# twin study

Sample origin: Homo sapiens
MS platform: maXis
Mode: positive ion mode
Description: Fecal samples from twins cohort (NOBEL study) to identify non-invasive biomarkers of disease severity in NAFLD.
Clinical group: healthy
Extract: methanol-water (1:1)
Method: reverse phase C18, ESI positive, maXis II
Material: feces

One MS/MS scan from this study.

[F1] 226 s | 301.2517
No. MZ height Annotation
1 283.241 100 C21H31+
2 301.249 60 precursor
3 157.100 23 C12H13+
4 135.121 21
5 133.101 17 C10H13+
6 189.164 17 C14H21+
7 121.099 15
8 241.198 15
9 201.166 15
10 145.100 15 C11H13+
11 205.164 14
12 159.115 13 C12H15+
13 284.249 12 C21H32+•
14 93.068 11 C7H9+
15 171.116 10 C13H15+
16 258.226 10
17 143.085 10 C11H11+
18 187.148 10 C14H19+
19 187.171 10
20 81.070 9 C6H9+
21 257.224 9 C19H29+
22 147.117 9 C11H15+
23 79.054 9 C6H7+
24 173.141 9
25 163.114 9
26 163.067 8
27 277.219 8
28 95.086 8 C7H11+
29 284.236 8
30 163.143 8
31 252.831 8
32 122.105 8
33 202.165 8
34 91.066 7
35 131.092 7
36 161.127 7

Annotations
F1 (301.2517): Composition C21H33O+; not identified further.
